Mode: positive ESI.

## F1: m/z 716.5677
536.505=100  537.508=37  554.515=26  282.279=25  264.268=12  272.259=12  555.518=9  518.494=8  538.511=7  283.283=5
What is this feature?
C40H78NO9+; most likely C40H77NO9 as [M+H]+. No structure assigned. (p = 0.99). Retention time: 10.1 min.
Fragment ions: m/z 554.515 C34H68NO4+ | m/z 536.505 C34H66NO3+ | m/z 518.494 C34H64NO2+ | m/z 282.279 C18H36NO+ | m/z 272.259 C16H34NO2+ | m/z 264.268 C18H34N+

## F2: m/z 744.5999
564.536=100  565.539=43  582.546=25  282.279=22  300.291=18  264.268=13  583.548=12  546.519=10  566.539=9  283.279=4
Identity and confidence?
[M+H]+ of HexCer 36:1;O3, C42H81NO9. (p = 0.98). Retention time: 10.7 min.
Fragment ions: m/z 582.546 C36H72NO4+ | m/z 564.536 C36H70NO3+ | m/z 300.291 C18H38NO2+ | m/z 282.279 C18H36NO+ | m/z 264.268 C18H34N+

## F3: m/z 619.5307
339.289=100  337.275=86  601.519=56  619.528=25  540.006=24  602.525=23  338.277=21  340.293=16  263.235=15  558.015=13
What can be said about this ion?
C39H71O5+; most likely C39H70O5 as [M+H]+. No structure assigned. (p = 1.00). Retention time: 11.2 min.
Fragment ions: m/z 619.528 C39H71O5+ (precursor) | m/z 601.519 C39H69O4+ loss of H2O | m/z 339.289 C21H39O3+ | m/z 337.275 C21H37O3+

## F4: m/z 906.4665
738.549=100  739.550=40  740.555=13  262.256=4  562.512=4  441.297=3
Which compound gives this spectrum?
No confident match or formula. Retention time: 10.1 min.

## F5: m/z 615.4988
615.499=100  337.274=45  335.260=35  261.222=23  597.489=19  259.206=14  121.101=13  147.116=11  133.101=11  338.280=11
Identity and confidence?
Tentative composition C39H67O5+. Retention time: 10.5 min.
Fragment ions: m/z 615.499 C39H67O5+ (precursor) | m/z 597.489 C39H65O4+ loss of H2O | m/z 337.274 C21H37O3+ | m/z 259.206 C18H27O+ | m/z 147.116 C11H15+ | m/z 133.101 C10H13+ | m/z 121.101 C9H13+

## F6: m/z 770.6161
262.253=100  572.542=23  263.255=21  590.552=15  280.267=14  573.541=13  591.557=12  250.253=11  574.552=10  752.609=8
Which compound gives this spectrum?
[M+H]+ of HexCer 38:2;O3, C44H83NO9. (p = 0.99). Retention time: 11.0 min.
Fragment ions: m/z 590.552 C38H72NO3+ | m/z 573.541 C42H69+ | m/z 262.253 C18H32N+ | m/z 250.253 C17H32N+

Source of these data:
Source given for the study: food metagenome
Acquired on: maXis
Study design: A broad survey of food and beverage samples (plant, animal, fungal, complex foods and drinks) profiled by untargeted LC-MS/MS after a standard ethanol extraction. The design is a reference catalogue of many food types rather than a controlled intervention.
This injection: material: Couscous_plain_cooked_NS_as_to_fat_added_in_cooking; method: C18 reverse phase UHPLC, ESI positive, Bruker maXis impact HD; food category: food_source_plant; setting: solid material, frozen; extract: ethanol-water (19:1)
Dataset: GFOP - Food - Beverage - Data set 1
Accession: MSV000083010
